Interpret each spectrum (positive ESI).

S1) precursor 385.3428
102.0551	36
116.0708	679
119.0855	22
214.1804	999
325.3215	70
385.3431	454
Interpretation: Likely formula C22H44N2O3 ([M+H]+, ion C22H45N2O3+). (p = 0.98). RT = 9.0 min.
Annotated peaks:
  385.3431 = precursor
  325.3215 = C20H41N2O+ (loss of C2H4O2)
  214.1804 = C12H24NO2+
  116.0708 = C5H10NO2+

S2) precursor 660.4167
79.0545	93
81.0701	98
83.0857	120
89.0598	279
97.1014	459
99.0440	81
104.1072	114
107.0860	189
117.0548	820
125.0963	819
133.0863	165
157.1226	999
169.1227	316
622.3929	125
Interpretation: Likely formula C30H58O14 ([M+NH4]+, ion C30H62NO14+). (p = 0.98). RT = 9.0 min.
Annotated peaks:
  169.1227 = C10H17O2+
  157.1226 = C9H17O2+
  133.0863 = C6H13O3+
  125.0963 = C8H13O+
  117.0548 = C5H9O3+
  107.0860 = C8H11+
  99.0440 = C5H7O2+
  97.1014 = C7H13+
  89.0598 = C4H9O2+
  83.0857 = C6H11+
  81.0701 = C6H9+
  79.0545 = C6H7+

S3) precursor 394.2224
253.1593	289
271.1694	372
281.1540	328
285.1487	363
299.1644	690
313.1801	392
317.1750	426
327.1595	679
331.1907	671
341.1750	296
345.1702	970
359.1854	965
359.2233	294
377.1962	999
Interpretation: Likely formula C21H28O6 ([M+NH4]+, ion C21H32NO6+). (p = 0.97). RT = 9.0 min.
Annotated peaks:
  377.1962 = C21H29O6+ (loss of NH3)
  359.1854 = C21H27O5+ (loss of H2O + NH3)
  345.1702 = C20H25O5+ (loss of CH7NO)
  341.1750 = C21H25O4+ (loss of 2 H2O + NH3)
  331.1907 = C20H27O4+ (loss of CH5NO2)
  327.1595 = C20H23O4+ (loss of CH9NO2)
  317.1750 = C19H25O4+ (loss of C2H7NO2)
  313.1801 = C20H25O3+ (loss of CH7NO3)
  299.1644 = C19H23O3+ (loss of C2H9NO3)
  285.1487 = C18H21O3+
  281.1540 = C19H21O2+
  271.1694 = C18H23O2+
  253.1593 = C18H21O+

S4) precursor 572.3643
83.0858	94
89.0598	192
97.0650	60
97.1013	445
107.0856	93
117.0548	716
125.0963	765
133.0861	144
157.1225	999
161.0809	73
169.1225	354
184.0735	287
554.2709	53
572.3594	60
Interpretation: Likely formula C26H50O12 ([M+NH4]+, ion C26H54NO12+). (p = 0.99). RT = 9.0 min.
Annotated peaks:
  572.3594 = precursor
  184.0735 = C9H12O4+•
  169.1225 = C10H17O2+
  161.0809 = C7H13O4+
  157.1225 = C9H17O2+
  133.0861 = C6H13O3+
  125.0963 = C8H13O+
  117.0548 = C5H9O3+
  107.0856 = C8H11+
  97.1013 = C7H13+
  97.0650 = C6H9O+
  89.0598 = C4H9O2+
  83.0858 = C6H11+

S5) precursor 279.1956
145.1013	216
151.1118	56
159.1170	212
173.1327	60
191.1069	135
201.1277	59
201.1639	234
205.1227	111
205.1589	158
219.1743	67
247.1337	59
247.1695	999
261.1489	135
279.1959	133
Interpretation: Composition C17H27O3+; not identified further. (p = 1.00). RT = 9.1 min.
Annotated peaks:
  279.1959 = precursor
  247.1695 = C16H23O2+ (loss of CH4O)
  219.1743 = C15H23O+ (loss of C2H4O2)
  205.1589 = C14H21O+ (loss of C3H6O2)
  205.1227 = C13H17O2+ (loss of C4H10O)
  201.1639 = C15H21+ (loss of C2H6O3)
  201.1277 = C14H17O+ (loss of C3H10O2)
  191.1069 = C12H15O2+ (loss of C5H12O)
  173.1327 = C13H17+
  159.1170 = C12H15+
  151.1118 = C10H15O+
  145.1013 = C11H13+

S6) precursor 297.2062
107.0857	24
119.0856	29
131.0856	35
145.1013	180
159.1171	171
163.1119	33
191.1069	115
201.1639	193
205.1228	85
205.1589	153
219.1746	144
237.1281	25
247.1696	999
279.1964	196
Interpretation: Composition C17H29O4+; not identified further. (p = 1.00). RT = 9.1 min.
Annotated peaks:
  279.1964 = C17H27O3+ (loss of H2O)
  247.1696 = C16H23O2+ (loss of CH6O2)
  219.1746 = C15H23O+ (loss of C2H6O3)
  205.1589 = C14H21O+ (loss of C3H8O3)
  201.1639 = C15H21+ (loss of C2H8O4)
  159.1171 = C12H15+
  145.1013 = C11H13+

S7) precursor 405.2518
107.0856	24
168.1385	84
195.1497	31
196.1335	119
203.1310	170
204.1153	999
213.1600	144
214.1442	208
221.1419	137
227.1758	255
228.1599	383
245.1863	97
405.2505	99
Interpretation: Not annotated. RT = 9.1 min

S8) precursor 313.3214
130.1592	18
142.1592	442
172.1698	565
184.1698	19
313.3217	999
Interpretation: Likely formula C19H40N2O ([M+H]+, ion C19H41N2O+). (p = 1.00). RT = 9.1 min.
Annotated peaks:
  313.3217 = precursor
  172.1698 = C10H22NO+
  142.1592 = C9H20N+
Candidates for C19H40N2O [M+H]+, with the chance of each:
  CCCCCCCCNCCC(=O)NCCCCCCCC (in silico) (0.10)
  none of these (0.90)

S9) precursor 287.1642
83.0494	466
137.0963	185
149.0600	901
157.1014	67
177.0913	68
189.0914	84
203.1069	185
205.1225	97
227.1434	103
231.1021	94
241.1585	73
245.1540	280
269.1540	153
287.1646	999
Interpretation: Composition C18H23O3+; not identified further. May be an in-source fragment. (p = 1.00). RT = 9.1 min.
Annotated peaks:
  287.1646 = precursor
  269.1540 = C18H21O2+ (loss of H2O)
  245.1540 = C16H21O2+ (loss of C2H2O)
  241.1585 = C17H21O+ (loss of CH2O2)
  231.1021 = C14H15O3+ (loss of C4H8)
  227.1434 = C16H19O+ (loss of C2H4O2)
  205.1225 = C13H17O2+ (loss of C5H6O)
  203.1069 = C13H15O2+ (loss of C5H8O)
  189.0914 = C12H13O2+ (loss of C6H10O)
  177.0913 = C11H13O2+
  157.1014 = C12H13+
  149.0600 = C9H9O2+
  137.0963 = C9H13O+
  83.0494 = C5H7O+

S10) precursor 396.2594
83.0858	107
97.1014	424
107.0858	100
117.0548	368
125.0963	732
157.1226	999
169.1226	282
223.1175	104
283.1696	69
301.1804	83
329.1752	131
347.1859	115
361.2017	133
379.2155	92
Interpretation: Likely formula C18H34O8 ([M+NH4]+, ion C18H38NO8+). (p = 0.97). RT = 9.1 min.
Annotated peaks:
  223.1175 = C9H19O6+
  169.1226 = C10H17O2+
  157.1226 = C9H17O2+
  125.0963 = C8H13O+
  117.0548 = C5H9O3+
  107.0858 = C8H11+
  97.1014 = C7H13+
  83.0858 = C6H11+

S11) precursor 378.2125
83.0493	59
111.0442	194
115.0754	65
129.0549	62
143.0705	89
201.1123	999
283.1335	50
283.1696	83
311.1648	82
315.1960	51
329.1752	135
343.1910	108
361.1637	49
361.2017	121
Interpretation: Likely formula C17H28O8 ([M+NH4]+, ion C17H32NO8+). (p = 0.98). RT = 9.1 min.
Annotated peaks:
  201.1123 = C10H17O4+
  143.0705 = C7H11O3+
  129.0549 = C6H9O3+
  115.0754 = C6H11O2+
  111.0442 = C6H7O2+
  83.0493 = C5H7O+

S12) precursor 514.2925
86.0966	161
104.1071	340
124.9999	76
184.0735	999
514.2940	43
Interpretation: LPC 18:5, C26H44NO7P, [M+H]+; lysophosphatidylcholine by its class-specific fragments. RT = 9.1 min.
Annotated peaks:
  514.2940 = precursor
  184.0735 = C5H15NO4P+
  124.9999 = C2H6O4P+
  104.1071 = C5H14NO+
  86.0966 = C5H12N+

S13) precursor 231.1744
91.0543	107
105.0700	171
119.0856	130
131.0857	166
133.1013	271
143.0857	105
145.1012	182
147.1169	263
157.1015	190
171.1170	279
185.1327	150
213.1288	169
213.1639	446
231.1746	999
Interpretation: Composition C16H23O+; not identified further. (p = 1.00). RT = 9.1 min.
Annotated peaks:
  231.1746 = precursor
  213.1639 = C16H21+ (loss of H2O)
  185.1327 = C14H17+ (loss of C2H6O)
  171.1170 = C13H15+ (loss of C3H8O)
  157.1015 = C12H13+ (loss of C4H10O)
  147.1169 = C11H15+ (loss of C5H8O)
  145.1012 = C11H13+ (loss of C5H10O)
  143.0857 = C11H11+ (loss of C5H12O)
  133.1013 = C10H13+ (loss of C6H10O)
  131.0857 = C10H11+
  119.0856 = C9H11+
  105.0700 = C8H9+
  91.0543 = C7H7+

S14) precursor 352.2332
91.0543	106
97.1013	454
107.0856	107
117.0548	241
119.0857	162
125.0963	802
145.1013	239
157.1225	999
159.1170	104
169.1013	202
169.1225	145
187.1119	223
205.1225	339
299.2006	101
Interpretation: Likely formula C16H30O7 ([M+NH4]+, ion C16H34NO7+). (p = 0.95). RT = 9.2 min.
Annotated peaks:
  205.1225 = C13H17O2+
  187.1119 = C13H15O+
  169.1225 = C10H17O2+
  169.1013 = C13H13+
  159.1170 = C12H15+
  157.1225 = C9H17O2+
  145.1013 = C11H13+
  125.0963 = C8H13O+
  119.0857 = C9H11+
  117.0548 = C5H9O3+
  107.0856 = C8H11+
  97.1013 = C7H13+
  91.0543 = C7H7+

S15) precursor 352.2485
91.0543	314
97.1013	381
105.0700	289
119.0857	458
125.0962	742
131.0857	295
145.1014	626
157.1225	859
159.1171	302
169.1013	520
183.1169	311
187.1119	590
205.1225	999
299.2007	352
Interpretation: Likely formula C20H30O4 ([M+NH4]+, ion C20H34NO4+). (p = 0.96). RT = 9.2 min.
Annotated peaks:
  299.2007 = C20H27O2+ (loss of 2 H2O + NH3)
  205.1225 = C13H17O2+
  187.1119 = C13H15O+
  183.1169 = C14H15+
  169.1013 = C13H13+
  159.1171 = C12H15+
  157.1225 = C9H17O2+
  145.1014 = C11H13+
  131.0857 = C10H11+
  125.0962 = C8H13O+
  119.0857 = C9H11+
  105.0700 = C8H9+
  97.1013 = C7H13+
  91.0543 = C7H7+

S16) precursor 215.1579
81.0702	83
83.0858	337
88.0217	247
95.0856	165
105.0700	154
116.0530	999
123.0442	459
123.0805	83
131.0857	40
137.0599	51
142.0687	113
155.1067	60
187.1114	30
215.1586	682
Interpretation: Likely formula C11H22N2S ([M+H]+, ion C11H23N2S+). (p = 0.97). RT = 9.2 min.
Annotated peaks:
  215.1586 = precursor
  142.0687 = C7H12NS+ (loss of C4H11N)
  116.0530 = C5H10NS+ (loss of C6H13N)
  105.0700 = C8H9+
  95.0856 = C7H11+
  88.0217 = C3H6NS+
  83.0858 = C6H11+
  81.0702 = C6H9+

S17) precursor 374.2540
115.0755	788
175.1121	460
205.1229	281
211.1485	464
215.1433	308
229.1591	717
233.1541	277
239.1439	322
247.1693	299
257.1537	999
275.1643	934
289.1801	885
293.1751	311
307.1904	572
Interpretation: Likely formula C19H32O6 ([M+NH4]+, ion C19H36NO6+). (p = 0.97). RT = 9.2 min.
Annotated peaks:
  307.1904 = C18H27O4+ (loss of CH9NO2)
  293.1751 = C17H25O4+ (loss of C2H11NO2)
  289.1801 = C18H25O3+ (loss of CH11NO3)
  275.1643 = C17H23O3+ (loss of C2H13NO3)
  257.1537 = C17H21O2+
  247.1693 = C16H23O2+
  229.1591 = C16H21O+
  211.1485 = C16H19+
  205.1229 = C13H17O2+
  175.1121 = C12H15O+
  115.0755 = C6H11O2+

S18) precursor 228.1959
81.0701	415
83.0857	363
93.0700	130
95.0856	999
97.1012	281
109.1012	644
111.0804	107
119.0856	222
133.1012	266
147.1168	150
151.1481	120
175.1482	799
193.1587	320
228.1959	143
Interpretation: Composition C13H26NO2+; not identified further. (p = 1.00). RT = 9.2 min.
Annotated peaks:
  228.1959 = precursor
  193.1587 = C13H21O+ (loss of H2O + NH3)
  175.1482 = C13H19+ (loss of 2 H2O + NH3)
  151.1481 = C11H19+ (loss of C2H7NO2)
  147.1168 = C11H15+ (loss of C2H11NO2)
  133.1012 = C10H13+ (loss of C3H13NO2)
  119.0856 = C9H11+
  111.0804 = C7H11O+
  109.1012 = C8H13+
  97.1012 = C7H13+
  95.0856 = C7H11+
  93.0700 = C7H9+
  83.0857 = C6H11+
  81.0701 = C6H9+

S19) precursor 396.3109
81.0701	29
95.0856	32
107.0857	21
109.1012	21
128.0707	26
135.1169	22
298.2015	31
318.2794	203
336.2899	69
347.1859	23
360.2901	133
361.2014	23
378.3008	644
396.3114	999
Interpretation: Composition C23H42NO4+; not identified further. (p = 1.00). RT = 9.2 min.
Annotated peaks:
  396.3114 = precursor
  378.3008 = C23H40NO3+ (loss of H2O)
  360.2901 = C23H38NO2+ (loss of 2 H2O)
  336.2899 = C21H38NO2+ (loss of C2H4O2)
  318.2794 = C21H36NO+ (loss of C2H6O3)
  298.2015 = C16H28NO4+ (loss of C7H14)
  128.0707 = C6H10NO2+
  95.0856 = C7H11+
  81.0701 = C6H9+

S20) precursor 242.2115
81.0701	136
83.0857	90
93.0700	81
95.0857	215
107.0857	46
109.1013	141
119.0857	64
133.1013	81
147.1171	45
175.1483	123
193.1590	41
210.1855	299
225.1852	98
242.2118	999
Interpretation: Composition C14H28NO2+; not identified further. (p = 1.00). RT = 9.2 min.
Annotated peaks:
  242.2118 = precursor
  225.1852 = C14H25O2+ (loss of NH3)
  210.1855 = C13H24NO+ (loss of CH4O)
  193.1590 = C13H21O+ (loss of CH7NO)
  175.1483 = C13H19+ (loss of CH9NO2)
  147.1171 = C11H15+ (loss of C3H13NO2)
  133.1013 = C10H13+
  119.0857 = C9H11+
  109.1013 = C8H13+
  107.0857 = C8H11+
  95.0857 = C7H11+
  93.0700 = C7H9+
  83.0857 = C6H11+
  81.0701 = C6H9+

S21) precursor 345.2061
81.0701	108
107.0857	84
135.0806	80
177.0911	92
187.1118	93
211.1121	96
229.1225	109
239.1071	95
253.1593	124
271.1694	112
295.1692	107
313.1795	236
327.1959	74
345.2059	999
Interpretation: Composition C21H29O4+; not identified further. (p = 1.00). RT = 9.3 min.
Annotated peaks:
  345.2059 = precursor
  327.1959 = C21H27O3+ (loss of H2O)
  313.1795 = C20H25O3+ (loss of CH4O)
  295.1692 = C20H23O2+ (loss of CH6O2)
  271.1694 = C18H23O2+ (loss of C3H6O2)
  253.1593 = C18H21O+ (loss of C3H8O3)
  229.1225 = C15H17O2+
  211.1121 = C15H15O+
  187.1118 = C13H15O+
  177.0911 = C11H13O2+
  135.0806 = C9H11O+
  107.0857 = C8H11+
  81.0701 = C6H9+

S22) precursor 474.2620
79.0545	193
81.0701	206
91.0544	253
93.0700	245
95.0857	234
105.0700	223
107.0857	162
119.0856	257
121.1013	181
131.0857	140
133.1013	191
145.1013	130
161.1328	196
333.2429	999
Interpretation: Fragments are those of a lysophosphatidylethanolamine. Mass fits LPE 18:4, C23H40NO7P, as [M+H]+. The chain is known only by its carbons and double bonds. RT = 9.3 min.
Annotated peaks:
  333.2429 = C21H33O3+
  161.1328 = C12H17+
  145.1013 = C11H13+
  133.1013 = C10H13+
  131.0857 = C10H11+
  121.1013 = C9H13+
  119.0856 = C9H11+
  107.0857 = C8H11+
  105.0700 = C8H9+
  95.0857 = C7H11+
  93.0700 = C7H9+
  91.0544 = C7H7+
  81.0701 = C6H9+
  79.0545 = C6H7+

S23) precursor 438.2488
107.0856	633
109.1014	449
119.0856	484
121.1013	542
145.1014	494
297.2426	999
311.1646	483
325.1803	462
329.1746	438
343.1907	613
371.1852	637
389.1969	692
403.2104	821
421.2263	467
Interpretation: Likely formula C23H32O7 ([M+NH4]+, ion C23H36NO7+). (p = 0.97). RT = 9.3 min.
Annotated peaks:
  389.1969 = C22H29O6+ (loss of CH7NO)
  371.1852 = C22H27O5+ (loss of CH9NO2)
  343.1907 = C21H27O4+ (loss of C2H9NO3)
  329.1746 = C20H25O4+
  325.1803 = C21H25O3+
  311.1646 = C20H23O3+
  297.2426 = C18H33O3+
  145.1014 = C11H13+
  121.1013 = C9H13+
  119.0856 = C9H11+
  109.1014 = C8H13+
  107.0856 = C8H11+

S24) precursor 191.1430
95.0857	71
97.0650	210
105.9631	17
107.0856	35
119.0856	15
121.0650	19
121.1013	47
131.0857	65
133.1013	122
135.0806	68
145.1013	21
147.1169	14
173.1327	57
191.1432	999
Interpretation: Composition C13H19O+; not identified further. (p = 1.00). RT = 9.3 min.
Annotated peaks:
  191.1432 = precursor
  173.1327 = C13H17+ (loss of H2O)
  147.1169 = C11H15+ (loss of C2H4O)
  145.1013 = C11H13+ (loss of C2H6O)
  135.0806 = C9H11O+ (loss of C4H8)
  133.1013 = C10H13+ (loss of C3H6O)
  131.0857 = C10H11+ (loss of C3H8O)
  121.1013 = C9H13+ (loss of C4H6O)
  121.0650 = C8H9O+ (loss of C5H10)
  119.0856 = C9H11+ (loss of C4H8O)
  107.0856 = C8H11+ (loss of C5H8O)
  97.0650 = C6H9O+ (loss of C7H10)
  95.0857 = C7H11+ (loss of C6H8O)

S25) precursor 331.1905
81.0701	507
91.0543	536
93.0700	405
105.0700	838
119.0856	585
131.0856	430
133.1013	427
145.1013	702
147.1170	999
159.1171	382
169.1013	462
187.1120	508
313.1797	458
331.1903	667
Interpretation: Composition C20H27O4+; not identified further. (p = 1.00). RT = 9.3 min.
Annotated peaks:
  331.1903 = precursor
  313.1797 = C20H25O3+ (loss of H2O)
  187.1120 = C13H15O+
  169.1013 = C13H13+
  159.1171 = C12H15+
  147.1170 = C11H15+
  145.1013 = C11H13+
  133.1013 = C10H13+
  131.0856 = C10H11+
  119.0856 = C9H11+
  105.0700 = C8H9+
  93.0700 = C7H9+
  91.0543 = C7H7+
  81.0701 = C6H9+

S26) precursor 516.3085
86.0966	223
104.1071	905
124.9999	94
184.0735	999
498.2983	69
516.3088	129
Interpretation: Lipid: LPC 18:4 (C26H46NO7P, [M+H]+). RT = 9.3 min.
Annotated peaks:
  516.3088 = precursor
  498.2983 = C26H45NO6P+ (loss of H2O)
  184.0735 = C5H15NO4P+
  124.9999 = C2H6O4P+
  104.1071 = C5H14NO+
  86.0966 = C5H12N+

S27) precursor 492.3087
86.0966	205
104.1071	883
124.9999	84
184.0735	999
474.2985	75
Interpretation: LPC 16:2, C24H46NO7P, [M+H]+; lysophosphatidylcholine by its class-specific fragments. Double-bond position and branching are not determined. RT = 9.3 min.
Annotated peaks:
  474.2985 = C24H45NO6P+ (loss of H2O)
  184.0735 = C5H15NO4P+
  124.9999 = C2H6O4P+
  104.1071 = C5H14NO+
  86.0966 = C5H12N+

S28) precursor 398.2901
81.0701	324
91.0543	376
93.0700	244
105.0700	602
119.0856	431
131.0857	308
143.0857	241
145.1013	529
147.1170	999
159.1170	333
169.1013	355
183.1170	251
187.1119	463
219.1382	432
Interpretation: Likely formula C22H36O5 ([M+NH4]+, ion C22H40NO5+). (p = 0.97). RT = 9.4 min.
Annotated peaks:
  187.1119 = C13H15O+
  183.1170 = C14H15+
  169.1013 = C13H13+
  159.1170 = C12H15+
  147.1170 = C11H15+
  145.1013 = C11H13+
  143.0857 = C11H11+
  131.0857 = C10H11+
  119.0856 = C9H11+
  105.0700 = C8H9+
  93.0700 = C7H9+
  91.0543 = C7H7+
  81.0701 = C6H9+

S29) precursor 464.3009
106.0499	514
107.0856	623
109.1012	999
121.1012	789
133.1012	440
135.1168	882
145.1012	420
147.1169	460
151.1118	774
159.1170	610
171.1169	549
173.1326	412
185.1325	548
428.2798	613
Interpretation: Composition C26H42NO6+; not identified further. (p = 1.00). RT = 9.4 min.
Annotated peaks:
  428.2798 = C26H38NO4+ (loss of 2 H2O)
  185.1325 = C14H17+
  173.1326 = C13H17+
  171.1169 = C13H15+
  159.1170 = C12H15+
  151.1118 = C10H15O+
  147.1169 = C11H15+
  145.1012 = C11H13+
  135.1168 = C10H15+
  133.1012 = C10H13+
  121.1012 = C9H13+
  109.1012 = C8H13+
  107.0856 = C8H11+
  106.0499 = C3H8NO3+

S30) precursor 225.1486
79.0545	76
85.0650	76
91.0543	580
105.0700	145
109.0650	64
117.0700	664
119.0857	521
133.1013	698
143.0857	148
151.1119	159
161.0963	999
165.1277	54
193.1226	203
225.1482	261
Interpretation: Composition C13H21O3+; not identified further. (p = 1.00). RT = 9.4 min.
Annotated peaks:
  225.1482 = precursor
  193.1226 = C12H17O2+ (loss of CH4O)
  165.1277 = C11H17O+ (loss of C2H4O2)
  161.0963 = C11H13O+ (loss of C2H8O2)
  151.1119 = C10H15O+ (loss of C3H6O2)
  143.0857 = C11H11+ (loss of C2H10O3)
  133.1013 = C10H13+ (loss of C3H8O3)
  119.0857 = C9H11+
  117.0700 = C9H9+
  109.0650 = C7H9O+
  105.0700 = C8H9+
  91.0543 = C7H7+
  85.0650 = C5H9O+
  79.0545 = C6H7+

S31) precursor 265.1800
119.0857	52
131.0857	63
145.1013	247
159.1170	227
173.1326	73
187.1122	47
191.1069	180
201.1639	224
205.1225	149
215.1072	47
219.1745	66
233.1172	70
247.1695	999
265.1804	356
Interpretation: Likely formula C16H24O3 ([M+H]+, ion C16H25O3+). (p = 0.89). RT = 9.4 min.
Annotated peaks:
  265.1804 = precursor
  247.1695 = C16H23O2+ (loss of H2O)
  219.1745 = C15H23O+ (loss of CH2O2)
  205.1225 = C13H17O2+ (loss of C3H8O)
  201.1639 = C15H21+ (loss of CH2O2 + H2O)
  191.1069 = C12H15O2+ (loss of C4H10O)
  187.1122 = C13H15O+ (loss of C3H10O2)
  173.1326 = C13H17+ (loss of C3H8O3)
  159.1170 = C12H15+
  145.1013 = C11H13+
  131.0857 = C10H11+
  119.0857 = C9H11+

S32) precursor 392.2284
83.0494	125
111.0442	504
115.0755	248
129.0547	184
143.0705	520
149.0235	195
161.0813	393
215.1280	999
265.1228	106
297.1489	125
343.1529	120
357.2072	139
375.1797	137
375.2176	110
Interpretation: Likely formula C18H30O8 ([M+NH4]+, ion C18H34NO8+). (p = 0.99). RT = 9.4 min.
Annotated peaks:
  215.1280 = C11H19O4+
  161.0813 = C7H13O4+
  149.0235 = C8H5O3+
  143.0705 = C7H11O3+
  129.0547 = C6H9O3+
  115.0755 = C6H11O2+
  111.0442 = C6H7O2+
  83.0494 = C5H7O+

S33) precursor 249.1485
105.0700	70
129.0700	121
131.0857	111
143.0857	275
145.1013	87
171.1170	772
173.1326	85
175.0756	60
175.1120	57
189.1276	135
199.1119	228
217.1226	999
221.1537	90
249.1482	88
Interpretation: Likely formula C15H20O3 ([M+H]+, ion C15H21O3+). (p = 0.71). RT = 9.4 min.
Annotated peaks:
  249.1482 = precursor
  221.1537 = C14H21O2+ (loss of CO)
  217.1226 = C14H17O2+ (loss of CH4O)
  199.1119 = C14H15O+ (loss of CH6O2)
  189.1276 = C13H17O+ (loss of C2H4O2)
  175.1120 = C12H15O+ (loss of C3H6O2)
  175.0756 = C11H11O2+ (loss of C4H10O)
  173.1326 = C13H17+ (loss of C2H4O3)
  171.1170 = C13H15+ (loss of C2H6O3)
  145.1013 = C11H13+
  143.0857 = C11H11+
  131.0857 = C10H11+
  129.0700 = C10H9+
  105.0700 = C8H9+

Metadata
Source given for the study: Ocean Environmental Samples
Mass spectrometer: Q Exactive
Sample metadata: method: Q Exactive
Dataset: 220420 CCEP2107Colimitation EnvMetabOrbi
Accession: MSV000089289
